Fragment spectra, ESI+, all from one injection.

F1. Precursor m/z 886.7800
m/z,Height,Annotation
95.086,65,C7H11+
97.101,27,C7H13+
109.101,43,C8H13+
121.101,35,C9H13+
135.117,29,C10H15+
575.502,29,C37H67O4+
587.503,100,C38H67O4+
589.518,99,C38H69O4+
601.518,68,C39H69O4+
615.534,37,C40H71O4+
Result: Level 3: TG 53:4 | C56H100O6 | [M+NH4]+. Only the total of carbons and double bonds is known. Retention time: 70.5 min.

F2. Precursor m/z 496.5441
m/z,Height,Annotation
268.300,4,C18H38N+
282.316,55,C19H40N+
283.319,32,
284.331,37,C19H42N+
285.335,17,
296.331,2,
300.326,88,C19H42NO+ (C14H28 lost)
301.329,43,
453.522,2,
496.545,100,precursor
Result: The ion is C33H70NO+. Retention time: 70.6 min.

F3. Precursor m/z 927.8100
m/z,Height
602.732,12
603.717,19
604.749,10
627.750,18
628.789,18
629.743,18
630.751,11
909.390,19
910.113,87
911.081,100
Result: No confident match or formula. Retention time: 70.6 min.

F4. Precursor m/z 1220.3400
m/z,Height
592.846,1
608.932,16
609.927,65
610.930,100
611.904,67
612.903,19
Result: Unassigned. Retention time: 70.8 min.

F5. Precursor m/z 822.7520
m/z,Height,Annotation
95.086,15,C7H11+
109.101,12,C8H13+
121.101,7,C9H13+
123.117,7,C9H15+
239.237,11,C16H31O+
313.274,10,C19H37O3+
523.471,40,C33H63O4+
549.487,100,C35H65O4+
551.503,47,C35H67O4+
577.518,37,C37H69O4+
Result: [M+NH4]+ of TG 48:1, C51H96O6 (rule-based lipid annotation). Retention time: 70.8 min.

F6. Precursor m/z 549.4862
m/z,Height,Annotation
95.086,77,C7H11+
97.101,33,C7H13+
109.101,47,C8H13+
111.117,13,C8H15+
121.101,30,C9H13+
123.117,27,C9H15+
135.117,31,C10H15+
137.132,17,C10H17+
237.221,13,C16H29O+
549.487,100,precursor
Result: Likely formula C35H66O5 ([M+H-H2O]+, ion C35H65O4+). Likely class: Glycerolipids. Retention time: 70.8 min.

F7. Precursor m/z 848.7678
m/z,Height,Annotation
95.086,29,C7H11+
109.101,17,C8H13+
121.101,14,C9H13+
135.117,13,C10H15+
265.253,18,C18H33O+
549.487,100,C35H65O4+
551.503,23,C35H67O4+
575.502,96,C37H67O4+
577.519,86,C37H69O4+
603.535,17,C39H71O4+
Result: Level 3: TG 50:2 | C53H98O6 | [M+NH4]+. Retention time: 70.9 min.

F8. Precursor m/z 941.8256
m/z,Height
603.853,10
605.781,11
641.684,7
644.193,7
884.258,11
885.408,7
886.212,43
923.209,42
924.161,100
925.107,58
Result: Unknown. Retention time: 70.9 min.

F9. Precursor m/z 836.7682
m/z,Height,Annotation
95.086,30,C7H11+
97.101,13,C7H13+
109.101,25,C8H13+
123.117,14,C9H15+
537.487,100,C34H65O4+
549.487,42,C35H65O4+
563.503,100,C36H67O4+
565.518,26,C36H69O4+
577.519,69,C37H69O4+
591.534,24,C38H71O4+
Result: triacylglycerol; TG 49:1; C52H98O6; [M+NH4]+. Sum composition; the individual chains are not resolved. Retention time: 71.0 min.

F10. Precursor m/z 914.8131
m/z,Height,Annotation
95.086,30,C7H11+
109.101,22,C8H13+
121.101,16,C9H13+
135.117,15,C10H15+
265.253,21,C18H33O+
589.519,30,C38H69O4+
603.534,35,C39H71O4+
615.534,100,C40H71O4+
617.549,17,C40H73O4+
629.549,25,C41H73O4+
Result: Level 3: TG 55:4 | C58H104O6 | [M+NH4]+. Sum composition; the individual chains are not resolved. Retention time: 71.3 min.

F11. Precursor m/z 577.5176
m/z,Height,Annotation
95.086,45,C7H11+
97.101,22,C7H13+
109.101,32,C8H13+
111.117,10,C8H15+
121.101,15,C9H13+
123.117,15,C9H15+
135.117,15,C10H15+
239.237,12,C16H31O+
265.252,17,C18H33O+
577.518,100,precursor
Result: The ion is C37H69O4+. Likely class: Glycerolipids. Retention time: 71.5 min.

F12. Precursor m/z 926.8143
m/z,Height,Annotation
95.086,43,C7H11+
109.101,29,C8H13+
121.101,39,C9H13+
135.117,29,C10H15+
205.194,25,C15H25+
271.242,24,C20H31+
339.289,41,C21H39O3+
603.534,100,C39H71O4+
605.549,27,C39H73O4+
627.534,33,C41H71O4+
Result: [M+NH4]+ of TG 56:5, C59H104O6 (rule-based lipid annotation). Retention time: 71.5 min.

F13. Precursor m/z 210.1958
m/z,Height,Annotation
96.081,19,C6H10N+ (C6H14N2 lost)
98.096,26,C6H12N+ (C6H12N2 lost)
113.107,9,C6H13N2+ (C6H11N lost)
138.127,26,C9H16N+ (C3H8N2 lost)
150.091,6,
150.128,10,C10H16N+ (C2H8N2 lost)
153.138,100,C9H17N2+ (C3H7N lost)
164.107,5,
168.138,8,
193.170,9,C12H21N2+ (NH3 lost)
Result: Likely formula C12H23N3 ([M+H]+, ion C12H24N3+). Retention time: 71.6 min.

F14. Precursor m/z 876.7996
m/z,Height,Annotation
95.086,18,C7H11+
97.101,10,C7H13+
109.101,12,C8H13+
265.253,18,C18H33O+
551.503,9,C35H67O4+
575.503,27,C37H67O4+
577.519,100,C37H69O4+
579.533,11,C37H71O4+
603.535,61,C39H71O4+
605.550,21,C39H73O4+
Result: Lipid: TG 52:2 (C55H102O6, [M+NH4]+). Retention time: 71.7 min.

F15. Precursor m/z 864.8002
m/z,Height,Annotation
95.086,38,C7H11+
97.101,19,C7H13+
109.101,27,C8H13+
123.117,16,C9H15+
265.253,15,C18H33O+
563.503,21,C36H67O4+
565.518,100,C36H69O4+
577.519,85,C37H69O4+
591.534,98,C38H71O4+
605.550,14,C39H73O4+
Result: Lipid: TG 51:1 (C54H102O6, [M+NH4]+). Retention time: 71.7 min.

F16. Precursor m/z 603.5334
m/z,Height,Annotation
95.086,85,C7H11+
97.101,41,C7H13+
109.101,57,C8H13+
111.117,18,C8H15+
121.101,43,C9H13+
123.117,29,C9H15+
135.117,42,C10H15+
149.133,22,C11H17+
265.253,31,C18H33O+
603.535,100,precursor
Result: The ion is C39H71O4+. Likely class: Glycerolipids. Retention time: 71.8 min.

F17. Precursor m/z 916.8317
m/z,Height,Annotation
95.086,20,C7H11+
97.101,11,C7H13+
109.101,14,C8H13+
121.101,11,C9H13+
135.117,12,C10H15+
265.253,18,C18H33O+
589.519,12,C38H69O4+
591.534,13,C38H71O4+
603.534,43,C39H71O4+
617.549,100,C40H73O4+
Result: Level 3: TG 55:3 | C58H106O6 | [M+NH4]+. Only the total of carbons and double bonds is known. Retention time: 71.8 min.

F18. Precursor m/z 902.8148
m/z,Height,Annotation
95.086,61,C7H11+
109.101,41,C8H13+
121.101,30,C9H13+
551.503,28,C35H67O4+
577.519,31,C37H69O4+
579.533,69,C37H71O4+
601.518,100,C39H69O4+
603.534,87,C39H71O4+
605.549,71,C39H73O4+
629.549,98,C41H73O4+
Result: Level 3: TG 54:3 | C57H104O6 | [M+NH4]+. Sum composition; the individual chains are not resolved. Retention time: 71.9 min.

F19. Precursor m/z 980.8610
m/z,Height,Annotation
93.070,39,C7H9+
95.086,96,C7H11+
109.101,59,C8H13+
121.101,64,C9H13+
123.117,32,C9H15+
135.117,50,C10H15+
265.252,33,C18H33O+
629.549,93,C41H73O4+
655.566,93,C43H75O4+
681.581,100,C45H77O4+
Result: triacylglycerol; TG 60:6; C63H110O6; [M+NH4]+. Sum composition; the individual chains are not resolved. Retention time: 71.9 min.

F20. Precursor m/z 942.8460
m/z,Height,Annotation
95.086,61,C7H11+
97.101,31,C7H13+
109.101,47,C8H13+
111.117,26,C8H15+
121.101,33,C9H13+
123.117,32,C9H15+
135.117,26,C10H15+
605.550,86,C39H73O4+
641.549,86,C42H73O4+
643.566,100,C42H75O4+
Result: Level 3: TG 57:4 | C60H108O6 | [M+NH4]+. Sum composition; the individual chains are not resolved. Retention time: 72.2 min.

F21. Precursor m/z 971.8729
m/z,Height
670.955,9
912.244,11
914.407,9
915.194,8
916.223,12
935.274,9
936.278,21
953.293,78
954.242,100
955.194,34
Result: Unknown. Retention time: 72.2 min.

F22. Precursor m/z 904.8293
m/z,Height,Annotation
95.086,27,C7H11+
97.101,16,C7H13+
109.101,21,C8H13+
135.117,13,C10H15+
265.252,16,C18H33O+
579.535,30,C37H71O4+
603.535,97,C39H71O4+
605.550,100,C39H73O4+
607.566,15,C39H75O4+
631.566,35,C41H75O4+
Result: [M+NH4]+ of TG 54:2, C57H106O6 (rule-based lipid annotation). Retention time: 72.4 min.

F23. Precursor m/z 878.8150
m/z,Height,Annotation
95.086,23,C7H11+
97.101,13,C7H13+
109.101,24,C8H13+
121.101,11,C9H13+
123.117,12,C9H15+
265.252,13,C18H33O+
577.519,100,C37H69O4+
579.534,82,C37H71O4+
605.549,77,C39H73O4+
607.565,23,C39H75O4+
Result: [M+NH4]+ of TG 52:1, C55H104O6 (rule-based lipid annotation). Retention time: 72.4 min.

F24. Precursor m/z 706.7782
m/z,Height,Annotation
97.101,2,
184.073,14,
323.331,3,
338.378,22,C23H48N+
351.362,3,
352.394,32,C24H50N+
356.389,100,C23H50NO+
635.725,3,
688.770,8,C48H98N+ (H2O lost)
706.780,49,precursor
Result: Formula only (level 4): ion C48H100NO+; adduct uncertain. Retention time: 72.5 min.

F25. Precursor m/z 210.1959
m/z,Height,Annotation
96.081,7,C6H10N+ (C6H14N2 lost)
98.096,19,C6H12N+ (C6H12N2 lost)
113.107,11,C6H13N2+ (C6H11N lost)
138.128,38,C9H16N+ (C3H8N2 lost)
150.092,5,
150.127,5,C10H16N+ (C2H8N2 lost)
153.138,100,C9H17N2+ (C3H7N lost)
192.138,3,
193.169,9,C12H21N2+ (NH3 lost)
210.194,11,
Result: Likely formula C12H23N3 ([M+H]+, ion C12H24N3+). Retention time: 72.6 min.

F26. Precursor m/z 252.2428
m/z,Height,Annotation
96.081,4,
98.096,5,C6H12N+ (C9H18N2 lost)
100.112,2,
138.128,6,C9H16N+ (C6H14N2 lost)
140.143,100,C9H18N+ (C6H12N2 lost)
153.139,46,C9H17N2+ (C6H13N lost)
155.154,3,
180.175,8,C12H22N+ (C3H8N2 lost)
195.185,17,C12H23N2+ (C3H7N lost)
252.244,4,precursor
Result: Likely formula C15H29N3 ([M+H]+, ion C15H30N3+). Retention time: 72.8 min.

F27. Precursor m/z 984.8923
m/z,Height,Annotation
93.070,23,C7H9+
95.086,100,C7H11+
97.101,48,C7H13+
109.101,71,C8H13+
121.101,51,C9H13+
123.117,34,C9H15+
135.117,45,C10H15+
149.132,21,C11H17+
265.252,23,C18H33O+
685.613,39,C45H81O4+
Result: [M+NH4]+ of TG 60:4, C63H114O6 (rule-based lipid annotation). Sum composition; the individual chains are not resolved. Retention time: 72.8 min.

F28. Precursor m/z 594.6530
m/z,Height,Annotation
272.295,69,C17H38NO+
282.315,12,C19H40N+
300.326,26,C19H42NO+
338.378,56,C23H48N+
339.386,3,
340.394,34,C23H50N+
352.393,7,C24H50N+
356.389,76,C23H50NO+
550.629,4,C38H80N+ (C2H4O lost)
594.655,100,precursor
Result: The ion is C40H84NO+. Retention time: 73.4 min.

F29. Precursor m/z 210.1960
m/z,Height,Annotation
96.081,4,C6H10N+ (C6H14N2 lost)
98.097,19,C6H12N+ (C6H12N2 lost)
113.107,13,C6H13N2+ (C6H11N lost)
138.128,48,C9H16N+ (C3H8N2 lost)
150.091,5,
150.128,6,C10H16N+ (C2H8N2 lost)
153.139,100,C9H17N2+ (C3H7N lost)
168.138,4,
193.169,8,C12H21N2+ (NH3 lost)
210.196,20,precursor
Result: Likely formula C12H23N3 ([M+H]+, ion C12H24N3+). Retention time: 73.6 min.

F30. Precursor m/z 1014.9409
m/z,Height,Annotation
95.086,100,C7H11+
97.101,72,C7H13+
109.101,67,C8H13+
111.117,29,C8H15+
121.101,62,C9H13+
123.117,38,C9H15+
135.117,54,C10H15+
149.132,25,C11H17+
265.252,26,C18H33O+
715.659,41,C47H87O4+
Result: Lipid: TG 62:3 (C65H120O6, [M+NH4]+). Retention time: 73.8 min.

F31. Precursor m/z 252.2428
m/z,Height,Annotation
98.097,4,C6H12N+ (C9H18N2 lost)
99.092,2,
113.107,2,
138.128,8,C9H16N+ (C6H14N2 lost)
140.143,100,C9H18N+ (C6H12N2 lost)
153.138,51,C9H17N2+ (C6H13N lost)
155.154,5,C9H19N2+ (C6H11N lost)
180.174,14,C12H22N+ (C3H8N2 lost)
195.185,17,C12H23N2+ (C3H7N lost)
252.243,22,precursor
Result: Likely formula C15H29N3 ([M+H]+, ion C15H30N3+). Retention time: 73.8 min.

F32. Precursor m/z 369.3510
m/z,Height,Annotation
95.086,6,C7H11+
109.101,7,C8H13+
135.117,11,C10H15+
147.117,14,C11H15+
149.132,6,C11H17+
161.132,14,C12H17+
175.148,6,C13H19+ (C14H26 lost)
243.211,6,C18H27+ (C9H18 lost)
259.242,6,C19H31+ (C8H14 lost)
369.352,100,precursor
Result: The ion is C27H45+. Likely class: Steroids and steroid derivatives. Retention time: 73.8 min.

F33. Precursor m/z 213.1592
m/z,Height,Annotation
96.081,12,C6H10N+ (C5H11NO2 lost)
98.096,71,C6H12N+ (C5H9NO2 lost)
100.112,8,C6H14N+ (C5H7NO2 lost)
112.112,37,C7H14N+ (C4H7NO2 lost)
113.107,9,C6H13N2+ (C5H8O2 lost)
114.091,5,C6H12NO+ (C5H9NO lost)
138.128,18,C9H16N+ (C2H5NO2 lost)
153.138,100,C9H17N2+ (C2H4O2 lost)
154.122,6,C9H16NO+ (C2H5NO lost)
213.159,16,precursor
Result: Likely formula C11H20N2O2 ([M+H]+, ion C11H21N2O2+). Retention time: 74.5 min.

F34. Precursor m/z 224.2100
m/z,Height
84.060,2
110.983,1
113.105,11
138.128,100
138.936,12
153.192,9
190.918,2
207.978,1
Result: Unassigned. Retention time: 74.6 min.

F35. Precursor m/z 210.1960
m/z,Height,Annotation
96.081,4,
98.096,21,C6H12N+ (C6H12N2 lost)
113.107,13,C6H13N2+ (C6H11N lost)
138.128,49,C9H16N+ (C3H8N2 lost)
150.092,4,
150.127,5,C10H16N+ (C2H8N2 lost)
153.138,100,C9H17N2+ (C3H7N lost)
168.138,4,
193.169,8,C12H21N2+ (NH3 lost)
210.196,19,precursor
Result: Likely formula C12H23N3 ([M+H]+, ion C12H24N3+). Retention time: 74.7 min.

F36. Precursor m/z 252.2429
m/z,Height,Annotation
96.081,2,
98.096,4,
113.107,2,
138.128,7,C9H16N+ (C6H14N2 lost)
140.143,100,C9H18N+ (C6H12N2 lost)
153.138,50,C9H17N2+ (C6H13N lost)
155.154,4,C9H19N2+ (C6H11N lost)
180.174,14,C12H22N+ (C3H8N2 lost)
195.185,15,C12H23N2+ (C3H7N lost)
252.243,21,precursor
Result: Likely formula C15H29N3 ([M+H]+, ion C15H30N3+). Retention time: 74.9 min.

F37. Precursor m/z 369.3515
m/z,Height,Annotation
95.086,6,C7H11+
109.101,7,C8H13+
135.117,11,C10H15+
147.117,13,C11H15+
149.132,6,C11H17+
161.133,13,C12H17+
175.148,7,C13H19+ (C14H26 lost)
243.211,6,C18H27+ (C9H18 lost)
259.242,5,C19H31+ (C8H14 lost)
369.352,100,precursor
Result: The ion is C27H45+. Likely class: Steroids and steroid derivatives. Retention time: 75.1 min.

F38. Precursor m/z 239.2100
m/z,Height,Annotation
124.112,7,C8H14N+ (C6H13NO lost)
126.128,5,C8H16N+ (C6H11NO lost)
138.128,5,C9H16N+ (C5H11NO lost)
139.112,6,C9H15O+ (C5H12N2 lost)
164.143,7,C11H18N+ (C3H9NO lost)
182.154,36,C11H20NO+ (C3H7N lost)
196.169,11,C12H22NO+ (C2H5N lost)
221.201,9,C14H25N2+ (H2O lost)
222.185,13,C14H24NO+ (NH3 lost)
239.211,100,precursor
Result: The ion is C14H27N2O+. Retention time: 75.3 min.

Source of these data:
Organism or sample type: Homo sapiens
Instrument: LTQ Orbitrap Velos
Sample metadata: material: primary human airway epithelial cells; method: lipidomics LC-MS/MS positive mode, HSS T3 column, LTQ Orbitrap Velos; time: 24 h; treatment: icMERS-CoV infection
Study: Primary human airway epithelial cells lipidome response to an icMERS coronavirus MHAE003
